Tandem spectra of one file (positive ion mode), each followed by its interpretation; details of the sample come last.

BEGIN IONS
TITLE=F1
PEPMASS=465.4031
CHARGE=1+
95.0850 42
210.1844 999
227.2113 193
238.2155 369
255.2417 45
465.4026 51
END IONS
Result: Ion formula probably C28H53N2O3+. tR 10.6 min.
Fragment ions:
  95.0850: C7H11+
  210.1844: C13H24NO+
  227.2113: C13H27N2O+
  238.2155: C15H28NO+
  255.2417: C15H31N2O+
  465.4026: C28H53N2O3+ precursor

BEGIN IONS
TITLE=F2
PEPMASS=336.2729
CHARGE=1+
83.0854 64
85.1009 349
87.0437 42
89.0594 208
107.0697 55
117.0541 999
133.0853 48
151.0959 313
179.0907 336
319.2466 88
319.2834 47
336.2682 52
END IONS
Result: Likely formula C17H34O5 ([M+NH4]+, ion C17H38NO5+). tR 10.6 min.
Chance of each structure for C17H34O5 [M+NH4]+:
  methyl 2-[2-(2-decoxyethoxy)ethoxy]acetate, CCCCCCCCCCOCCOCCOCC(=O)OC, p=22%
  not listed, p=78%
Fragment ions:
  83.0854: C6H11+
  85.1009: C6H13+
  87.0437: C4H7O2+
  107.0697: C4H11O3+
  117.0541: C5H9O3+
  151.0959: C6H15O4+
  179.0907: C7H15O5+
  319.2466: C17H35O5+ (NH3 lost)

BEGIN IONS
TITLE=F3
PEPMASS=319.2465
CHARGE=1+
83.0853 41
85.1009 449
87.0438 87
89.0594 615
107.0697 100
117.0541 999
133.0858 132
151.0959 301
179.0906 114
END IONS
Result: Likely formula C17H34O5 ([M+H]+, ion C17H35O5+). tR 10.7 min.
Chance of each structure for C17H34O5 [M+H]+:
  methyl 2-[2-(2-decoxyethoxy)ethoxy]acetate, CCCCCCCCCCOCCOCCOCC(=O)OC, p=17%
  not listed, p=83%
Fragment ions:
  83.0853: C6H11+
  85.1009: C6H13+
  87.0438: C4H7O2+
  107.0697: C4H11O3+
  117.0541: C5H9O3+
  151.0959: C6H15O4+
  179.0906: C7H15O5+

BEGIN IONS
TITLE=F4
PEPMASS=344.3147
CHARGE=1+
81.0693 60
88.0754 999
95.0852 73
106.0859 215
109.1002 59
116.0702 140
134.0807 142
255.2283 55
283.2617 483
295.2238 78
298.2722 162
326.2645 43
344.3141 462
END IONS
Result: Likely formula C20H41NO3 ([M+H]+, ion C20H42NO3+). Likely class: Fatty Acyls. tR 10.7 min.
Chance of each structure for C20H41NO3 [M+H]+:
  N,N-bis(2-hydroxyethyl)hexadecanamide, CCCCCCCCCCCCCCCC(=O)N(CCO)CCO, p=45%
  2-(2-hydroxyethylamino)ethyl hexadecanoate, CCCCCCCCCCCCCCCC(=O)OCCNCCO (in silico), p=5%
  not listed, p=50%
Fragment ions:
  81.0693: C6H9+
  88.0754: C4H10NO+
  95.0852: C7H11+
  106.0859: C4H12NO2+
  109.1002: C8H13+
  116.0702: C5H10NO2+
  134.0807: C5H12NO3+
  283.2617: C18H35O2+ (C2H7NO lost)
  298.2722: C18H36NO2+ (C2H6O lost)
  344.3141: C20H42NO3+ precursor

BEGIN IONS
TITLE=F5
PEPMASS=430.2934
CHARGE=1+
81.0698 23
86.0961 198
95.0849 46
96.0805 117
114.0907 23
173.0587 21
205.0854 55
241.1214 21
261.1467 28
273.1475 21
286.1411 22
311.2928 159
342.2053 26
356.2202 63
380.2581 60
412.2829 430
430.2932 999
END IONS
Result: Ion formula C26H40NO4+; adduct and structure open. tR 10.7 min.
Fragment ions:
  81.0698: C6H9+
  86.0961: C5H12N+
  95.0849: C7H11+
  96.0805: C6H10N+
  114.0907: C6H12NO+
  173.0587: C11H9O2+
  205.0854: C12H13O3+
  241.1214: C16H17O2+
  261.1467: C16H21O3+
  273.1475: C17H21O3+
  342.2053: C21H28NO3+ (C5H12O lost)
  356.2202: C22H30NO3+ (C4H10O lost)
  380.2581: C25H34NO2+ (CH6O2 lost)
  412.2829: C26H38NO3+ (H2O lost)
  430.2932: C26H40NO4+ precursor

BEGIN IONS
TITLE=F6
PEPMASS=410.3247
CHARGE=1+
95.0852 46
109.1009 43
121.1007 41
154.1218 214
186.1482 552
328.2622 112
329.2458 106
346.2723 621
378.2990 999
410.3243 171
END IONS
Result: Likely formula C24H43NO4 ([M+H]+, ion C24H44NO4+). tR 10.7 min.
Fragment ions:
  95.0852: C7H11+
  109.1009: C8H13+
  121.1007: C9H13+
  154.1218: C9H16NO+
  186.1482: C10H20NO2+
  328.2622: C22H34NO+ (C2H10O3 lost)
  329.2458: C22H33O2+ (C2H11NO2 lost)
  346.2723: C22H36NO2+ (C2H8O2 lost)
  378.2990: C23H40NO3+ (CH4O lost)
  410.3243: C24H44NO4+ precursor

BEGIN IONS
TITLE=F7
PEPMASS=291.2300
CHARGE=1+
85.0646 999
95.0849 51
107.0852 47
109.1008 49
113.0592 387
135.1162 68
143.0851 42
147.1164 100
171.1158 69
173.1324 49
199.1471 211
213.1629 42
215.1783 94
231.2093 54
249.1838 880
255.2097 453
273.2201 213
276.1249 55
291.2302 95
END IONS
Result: Ion formula C19H31O2+; adduct and structure open. tR 10.8 min.
Fragment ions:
  85.0646: C5H9O+
  95.0849: C7H11+
  107.0852: C8H11+
  109.1008: C8H13+
  113.0592: C6H9O2+
  135.1162: C10H15+
  143.0851: C11H11+
  147.1164: C11H15+
  173.1324: C13H17+
  213.1629: C16H21+ (C3H10O2 lost)
  215.1783: C16H23+ (C3H8O2 lost)
  231.2093: C17H27+ (C2H4O2 lost)
  249.1838: C16H25O2+ (C3H6 lost)
  255.2097: C19H27+ (2 H2O lost)
  273.2201: C19H29O+ (H2O lost)
  291.2302: C19H31O2+ precursor

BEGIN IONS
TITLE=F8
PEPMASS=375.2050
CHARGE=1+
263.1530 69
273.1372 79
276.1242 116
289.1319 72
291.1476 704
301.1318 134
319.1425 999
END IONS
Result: Likely formula C24H26N2O2 ([M+H]+, ion C24H27N2O2+). tR 10.8 min.
Fragment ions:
  263.1530: C18H19N2+
  273.1372: C19H17N2+
  276.1242: C18H16N2O+•
  289.1319: C19H17N2O+ (C5H10O lost)
  291.1476: C19H19N2O+ (C5H8O lost)
  301.1318: C20H17N2O+ (C4H10O lost)
  319.1425: C20H19N2O2+ (C4H8 lost)

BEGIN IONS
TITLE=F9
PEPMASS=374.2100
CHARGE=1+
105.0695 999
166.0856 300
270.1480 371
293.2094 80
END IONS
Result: Likely formula C25H27NO2 ([M+H]+, ion C25H28NO2+). tR 10.8 min.
Fragment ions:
  105.0695: C8H9+
  166.0856: C9H12NO2+
  270.1480: C17H20NO2+

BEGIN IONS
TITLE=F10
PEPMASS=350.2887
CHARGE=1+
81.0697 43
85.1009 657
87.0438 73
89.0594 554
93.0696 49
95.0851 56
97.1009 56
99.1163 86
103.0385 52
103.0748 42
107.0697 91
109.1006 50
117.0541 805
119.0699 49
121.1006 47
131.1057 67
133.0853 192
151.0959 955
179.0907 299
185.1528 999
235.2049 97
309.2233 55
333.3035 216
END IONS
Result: Likely formula C18H36O5 ([M+NH4]+, ion C18H40NO5+). tR 10.8 min.
Chance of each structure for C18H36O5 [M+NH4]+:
  CCCCCCCCCCCOCCOCCOCC(=O)OC (in silico), p=8%
  CCCCCCCCCCCOCCOCCOCCOC=O (in silico), p=4%
  not listed, p=88%
Fragment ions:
  81.0697: C6H9+
  85.1009: C6H13+
  87.0438: C4H7O2+
  93.0696: C7H9+
  95.0851: C7H11+
  97.1009: C7H13+
  99.1163: C7H15+
  103.0385: C4H7O3+
  103.0748: C5H11O2+
  107.0697: C4H11O3+
  109.1006: C8H13+
  117.0541: C5H9O3+
  119.0699: C5H11O3+
  121.1006: C9H13+
  131.1057: C7H15O2+
  151.0959: C6H15O4+
  179.0907: C7H15O5+
  185.1528: C11H21O2+
  235.2049: C16H27O+

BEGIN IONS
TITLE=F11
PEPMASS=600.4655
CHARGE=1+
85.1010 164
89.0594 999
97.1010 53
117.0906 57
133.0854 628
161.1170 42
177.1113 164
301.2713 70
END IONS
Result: C30H62O10, seen as [M+NH4]+. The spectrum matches Polidocanol, CCCCCCCCCCCCOCCOCCOCCOCCOCCOCCOCCOCCOCCO (MSI level 2). Chain isomers are possible. Belongs to Organic oxygen compounds / Organooxygen compounds. tR 10.8 min.
Fragment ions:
  85.1010: C6H13+
  89.0594: C4H9O2+
  117.0906: C6H13O2+
  133.0854: C6H13O3+
  177.1113: C8H17O4+
  301.2713: C18H37O3+

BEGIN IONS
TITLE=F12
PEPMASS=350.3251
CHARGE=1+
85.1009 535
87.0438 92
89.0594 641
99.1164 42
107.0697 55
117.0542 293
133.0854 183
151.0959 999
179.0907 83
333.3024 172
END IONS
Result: Likely formula C19H40O4 ([M+NH4]+, ion C19H44NO4+). Likely class: Organooxygen compounds. tR 10.8 min.
Chance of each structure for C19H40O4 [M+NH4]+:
  2-[2-(2-tridecoxyethoxy)ethoxy]ethanol, CCCCCCCCCCCCCOCCOCCOCCO, p=48%
  not listed, p=52%
Fragment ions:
  85.1009: C6H13+
  87.0438: C4H7O2+
  99.1164: C7H15+
  107.0697: C4H11O3+
  117.0542: C5H9O3+
  151.0959: C6H15O4+

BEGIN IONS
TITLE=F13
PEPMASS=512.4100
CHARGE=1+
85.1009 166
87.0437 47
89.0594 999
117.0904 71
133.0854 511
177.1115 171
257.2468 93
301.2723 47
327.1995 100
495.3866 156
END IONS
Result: Ion C33H54NO3+; neutral C33H50O3, RDBE 9; structure open. tR 10.9 min.
Fragment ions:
  85.1009: C6H13+
  87.0437: C4H7O2+
  117.0904: C6H13O2+
  257.2468: C16H33O2+
  301.2723: C18H37O3+

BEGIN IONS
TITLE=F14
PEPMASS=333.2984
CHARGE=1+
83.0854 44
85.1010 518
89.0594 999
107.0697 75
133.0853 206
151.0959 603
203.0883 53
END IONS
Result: Ion formula C19H41O4+; adduct and structure open. Likely class: Organooxygen compounds. tR 10.9 min.
Fragment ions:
  83.0854: C6H11+
  85.1010: C6H13+
  107.0697: C4H11O3+
  151.0959: C6H15O4+

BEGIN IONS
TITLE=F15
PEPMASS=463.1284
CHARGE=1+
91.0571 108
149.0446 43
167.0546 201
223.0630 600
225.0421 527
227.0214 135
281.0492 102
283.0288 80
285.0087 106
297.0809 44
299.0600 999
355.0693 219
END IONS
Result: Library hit: CC1CN(c2ccc(OC(F)(F)F)cc2)CC(C)N1S(=O)(=O)c1cccc2c1CC(C(=O)O)C2; C23H25F3N2O5S; [M+H-2H2O]+. tR 10.9 min.
Fragment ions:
  91.0571: C4H11S+
  281.0492: C16H11NO2S+•
  297.0809: C20H10FN2+
  299.0600: C16H13NO3S+•
  355.0693: C19H13F2N2OS+

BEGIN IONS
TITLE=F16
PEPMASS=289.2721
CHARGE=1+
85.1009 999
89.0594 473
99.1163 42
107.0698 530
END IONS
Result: Likely formula C17H36O3 ([M+H]+, ion C17H37O3+). tR 10.9 min.
Fragment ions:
  85.1009: C6H13+
  99.1163: C7H15+
  107.0698: C4H11O3+

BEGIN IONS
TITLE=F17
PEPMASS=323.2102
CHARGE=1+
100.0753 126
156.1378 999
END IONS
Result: Ion formula probably C21H27N2O+. tR 11.0 min.
Fragment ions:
  100.0753: C5H10NO+
  156.1378: C9H18NO+

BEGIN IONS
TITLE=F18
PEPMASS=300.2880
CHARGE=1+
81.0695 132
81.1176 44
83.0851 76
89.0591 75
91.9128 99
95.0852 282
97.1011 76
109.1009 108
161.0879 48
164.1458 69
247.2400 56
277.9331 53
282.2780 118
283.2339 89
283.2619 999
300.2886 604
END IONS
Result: Ion formula C18H38NO2+; adduct and structure open. Likely class: Organonitrogen compounds. May be an in-source fragment. tR 11.0 min.
Fragment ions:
  81.0695: C6H9+
  83.0851: C6H11+
  95.0852: C7H11+
  97.1011: C7H13+
  109.1009: C8H13+
  282.2780: C18H36NO+ (H2O lost)
  283.2619: C18H35O2+ (NH3 lost)
  300.2886: C18H38NO2+ precursor

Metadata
Source given for the study: environmental samples
Mass spectrometer: Q Exactive
This injection: extract: solid phase extraction (PPL), methanol; setting: Amazon rain-forest soil; method: C18 reverse phase, positive mode, Q Exactive; material: soil dissolved organic matter
Title: Soil DOM
Keywords: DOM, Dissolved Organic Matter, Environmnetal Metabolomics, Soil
